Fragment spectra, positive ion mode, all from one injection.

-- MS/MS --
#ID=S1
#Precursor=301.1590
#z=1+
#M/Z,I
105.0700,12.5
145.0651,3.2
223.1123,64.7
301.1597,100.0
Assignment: Likely formula C22H20O ([M+H]+, ion C22H21O+). Estimated probability 0.93. Elutes at 521 s.
Annotated peaks: m/z 105.0700 C8H9+ (C14H12O lost); m/z 145.0651 C10H9O+ (C12H12 lost); m/z 223.1123 C16H15O+ (C6H6 lost); m/z 301.1597 C22H21O+ precursor

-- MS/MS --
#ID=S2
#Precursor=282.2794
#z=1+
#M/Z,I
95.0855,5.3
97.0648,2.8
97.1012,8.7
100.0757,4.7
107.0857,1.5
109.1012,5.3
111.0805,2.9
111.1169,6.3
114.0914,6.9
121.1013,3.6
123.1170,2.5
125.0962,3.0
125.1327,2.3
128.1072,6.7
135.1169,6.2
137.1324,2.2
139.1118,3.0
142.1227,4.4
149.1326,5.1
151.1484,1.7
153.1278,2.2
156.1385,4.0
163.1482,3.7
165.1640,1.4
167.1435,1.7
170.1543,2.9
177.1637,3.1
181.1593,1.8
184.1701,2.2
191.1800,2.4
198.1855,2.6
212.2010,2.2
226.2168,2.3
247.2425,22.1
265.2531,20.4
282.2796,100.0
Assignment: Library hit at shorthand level: FA 18:1 amide | C18H35NO | [M+H]+. The chain is known only by its carbons and double bonds. Elutes at 500 s.
Annotated peaks: m/z 95.0855 C7H11+ (C11H25NO lost); m/z 97.0648 C6H9O+ (C12H27N lost); m/z 97.1012 C7H13+ (C11H23NO lost); m/z 100.0757 C5H10NO+ (C13H26 lost); m/z 107.0857 C8H11+ (C10H25NO lost); m/z 109.1012 C8H13+ (C10H23NO lost); m/z 111.0805 C7H11O+ (C11H25N lost); m/z 111.1169 C8H15+ (C10H21NO lost); m/z 114.0914 C6H12NO+ (C12H24 lost); m/z 121.1013 C9H13+ (C9H23NO lost); m/z 123.1170 C9H15+ (C9H21NO lost); m/z 125.0962 C8H13O+ (C10H23N lost); m/z 125.1327 C9H17+ (C9H19NO lost); m/z 128.1072 C7H14NO+ (C11H22 lost); m/z 135.1169 C10H15+ (C8H21NO lost); m/z 137.1324 C10H17+ (C8H19NO lost); m/z 139.1118 C9H15O+ (C9H21N lost); m/z 142.1227 C8H16NO+ (C10H20 lost); m/z 149.1326 C11H17+ (C7H19NO lost); m/z 151.1484 C11H19+ (C7H17NO lost); m/z 153.1278 C10H17O+ (C8H19N lost); m/z 156.1385 C9H18NO+ (C9H18 lost); m/z 165.1640 C12H21+ (C6H15NO lost); m/z 167.1435 C11H19O+ (C7H17N lost); m/z 170.1543 C10H20NO+ (C8H16 lost); m/z 181.1593 C12H21O+ (C6H15N lost); m/z 184.1701 C11H22NO+ (C7H14 lost); m/z 198.1855 C12H24NO+ (C6H12 lost); m/z 212.2010 C13H26NO+ (C5H10 lost); m/z 226.2168 C14H28NO+ (C4H8 lost); m/z 247.2425 C18H31+ (H2O + NH3 lost); m/z 265.2531 C18H33O+ (NH3 lost); m/z 282.2796 C18H36NO+ precursor

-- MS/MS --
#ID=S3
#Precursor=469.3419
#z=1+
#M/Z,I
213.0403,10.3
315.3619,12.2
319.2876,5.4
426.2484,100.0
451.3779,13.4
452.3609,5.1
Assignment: Unassigned. Elutes at 499 s.

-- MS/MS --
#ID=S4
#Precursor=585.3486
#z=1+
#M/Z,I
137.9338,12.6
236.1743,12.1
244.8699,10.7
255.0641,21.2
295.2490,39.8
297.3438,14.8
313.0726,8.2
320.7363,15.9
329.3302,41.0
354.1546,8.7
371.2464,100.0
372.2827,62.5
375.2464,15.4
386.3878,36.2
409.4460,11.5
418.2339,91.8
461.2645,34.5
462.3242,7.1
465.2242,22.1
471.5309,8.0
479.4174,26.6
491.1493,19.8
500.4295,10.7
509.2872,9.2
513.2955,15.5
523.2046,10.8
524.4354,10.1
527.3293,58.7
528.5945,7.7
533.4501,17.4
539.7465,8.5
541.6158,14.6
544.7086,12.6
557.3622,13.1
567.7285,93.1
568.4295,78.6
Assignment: Unknown. Elutes at 537 s.

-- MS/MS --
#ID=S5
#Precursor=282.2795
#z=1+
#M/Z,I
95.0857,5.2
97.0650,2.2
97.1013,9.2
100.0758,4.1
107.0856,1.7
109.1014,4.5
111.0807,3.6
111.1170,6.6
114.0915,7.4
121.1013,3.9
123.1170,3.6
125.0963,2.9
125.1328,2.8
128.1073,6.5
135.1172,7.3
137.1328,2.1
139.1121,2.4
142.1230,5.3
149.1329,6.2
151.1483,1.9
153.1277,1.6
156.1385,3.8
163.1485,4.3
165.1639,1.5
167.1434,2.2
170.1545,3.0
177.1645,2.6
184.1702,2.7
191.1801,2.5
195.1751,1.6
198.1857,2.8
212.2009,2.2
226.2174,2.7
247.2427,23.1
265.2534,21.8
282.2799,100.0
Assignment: [M+H]+ of FA 18:1 amide, C18H35NO; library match, given at the level the spectrum supports. The chain is known only by its carbons and double bonds. Elutes at 490 s.
Annotated peaks: m/z 95.0857 C7H11+ (C11H25NO lost); m/z 97.0650 C6H9O+ (C12H27N lost); m/z 97.1013 C7H13+ (C11H23NO lost); m/z 100.0758 C5H10NO+ (C13H26 lost); m/z 107.0856 C8H11+ (C10H25NO lost); m/z 109.1014 C8H13+ (C10H23NO lost); m/z 111.0807 C7H11O+ (C11H25N lost); m/z 111.1170 C8H15+ (C10H21NO lost); m/z 114.0915 C6H12NO+ (C12H24 lost); m/z 121.1013 C9H13+ (C9H23NO lost); m/z 123.1170 C9H15+ (C9H21NO lost); m/z 125.0963 C8H13O+ (C10H23N lost); m/z 125.1328 C9H17+ (C9H19NO lost); m/z 128.1073 C7H14NO+ (C11H22 lost); m/z 135.1172 C10H15+ (C8H21NO lost); m/z 137.1328 C10H17+ (C8H19NO lost); m/z 139.1121 C9H15O+ (C9H21N lost); m/z 142.1230 C8H16NO+ (C10H20 lost); m/z 149.1329 C11H17+ (C7H19NO lost); m/z 151.1483 C11H19+ (C7H17NO lost); m/z 153.1277 C10H17O+ (C8H19N lost); m/z 156.1385 C9H18NO+ (C9H18 lost); m/z 165.1639 C12H21+ (C6H15NO lost); m/z 167.1434 C11H19O+ (C7H17N lost); m/z 170.1545 C10H20NO+ (C8H16 lost); m/z 184.1702 C11H22NO+ (C7H14 lost); m/z 195.1751 C13H23O+ (C5H13N lost); m/z 198.1857 C12H24NO+ (C6H12 lost); m/z 212.2009 C13H26NO+ (C5H10 lost); m/z 226.2174 C14H28NO+ (C4H8 lost); m/z 247.2427 C18H31+ (H2O + NH3 lost); m/z 265.2534 C18H33O+ (NH3 lost); m/z 282.2799 C18H36NO+ precursor

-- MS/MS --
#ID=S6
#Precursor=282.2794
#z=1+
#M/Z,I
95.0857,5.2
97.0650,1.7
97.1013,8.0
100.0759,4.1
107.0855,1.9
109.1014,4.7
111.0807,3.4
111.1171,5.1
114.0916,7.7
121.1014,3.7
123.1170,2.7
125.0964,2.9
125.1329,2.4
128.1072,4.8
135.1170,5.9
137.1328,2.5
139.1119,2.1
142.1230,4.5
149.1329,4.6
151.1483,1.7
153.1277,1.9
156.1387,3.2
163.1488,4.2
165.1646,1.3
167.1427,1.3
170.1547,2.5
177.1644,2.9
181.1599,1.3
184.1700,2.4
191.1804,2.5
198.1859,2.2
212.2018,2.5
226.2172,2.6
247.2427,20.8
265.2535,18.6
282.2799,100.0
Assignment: [M+H]+ of FA 18:1 amide, C18H35NO; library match, given at the level the spectrum supports. Elutes at 521 s.
Annotated peaks: m/z 95.0857 C7H11+ (C11H25NO lost); m/z 97.0650 C6H9O+ (C12H27N lost); m/z 97.1013 C7H13+ (C11H23NO lost); m/z 100.0759 C5H10NO+ (C13H26 lost); m/z 107.0855 C8H11+ (C10H25NO lost); m/z 109.1014 C8H13+ (C10H23NO lost); m/z 111.0807 C7H11O+ (C11H25N lost); m/z 111.1171 C8H15+ (C10H21NO lost); m/z 114.0916 C6H12NO+ (C12H24 lost); m/z 121.1014 C9H13+ (C9H23NO lost); m/z 123.1170 C9H15+ (C9H21NO lost); m/z 125.0964 C8H13O+ (C10H23N lost); m/z 125.1329 C9H17+ (C9H19NO lost); m/z 128.1072 C7H14NO+ (C11H22 lost); m/z 135.1170 C10H15+ (C8H21NO lost); m/z 137.1328 C10H17+ (C8H19NO lost); m/z 139.1119 C9H15O+ (C9H21N lost); m/z 142.1230 C8H16NO+ (C10H20 lost); m/z 149.1329 C11H17+ (C7H19NO lost); m/z 151.1483 C11H19+ (C7H17NO lost); m/z 153.1277 C10H17O+ (C8H19N lost); m/z 156.1387 C9H18NO+ (C9H18 lost); m/z 165.1646 C12H21+ (C6H15NO lost); m/z 167.1427 C11H19O+ (C7H17N lost); m/z 170.1547 C10H20NO+ (C8H16 lost); m/z 181.1599 C12H21O+ (C6H15N lost); m/z 184.1700 C11H22NO+ (C7H14 lost); m/z 198.1859 C12H24NO+ (C6H12 lost); m/z 212.2018 C13H26NO+ (C5H10 lost); m/z 226.2172 C14H28NO+ (C4H8 lost); m/z 247.2427 C18H31+ (H2O + NH3 lost); m/z 265.2535 C18H33O+ (NH3 lost); m/z 282.2799 C18H36NO+ precursor

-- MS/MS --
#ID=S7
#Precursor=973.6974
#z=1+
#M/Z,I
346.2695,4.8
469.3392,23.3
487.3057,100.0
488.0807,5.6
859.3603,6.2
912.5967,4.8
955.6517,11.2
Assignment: Unknown. Elutes at 499 s.

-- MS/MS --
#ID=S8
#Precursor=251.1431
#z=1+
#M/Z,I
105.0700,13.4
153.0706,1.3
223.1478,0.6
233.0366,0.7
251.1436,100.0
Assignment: The ion is C18H19O+. Estimated probability 0.98. Elutes at 516 s.
Annotated peaks: m/z 105.0700 C8H9+ (C10H10O lost); m/z 153.0706 C12H9+ (C6H10O lost); m/z 223.1478 C17H19+ (CO lost); m/z 251.1436 C18H19O+ precursor

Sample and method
Sample origin: Homo sapiens
Instrument: LTQ Orbitrap Velos
Preparation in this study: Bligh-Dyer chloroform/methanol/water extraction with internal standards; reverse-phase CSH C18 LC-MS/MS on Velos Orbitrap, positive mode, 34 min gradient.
This injection: material: cells; strain: HEK293T-ACE2; treatment: SARS-CoV-2 infection (USA-WA1/2020)
Dataset: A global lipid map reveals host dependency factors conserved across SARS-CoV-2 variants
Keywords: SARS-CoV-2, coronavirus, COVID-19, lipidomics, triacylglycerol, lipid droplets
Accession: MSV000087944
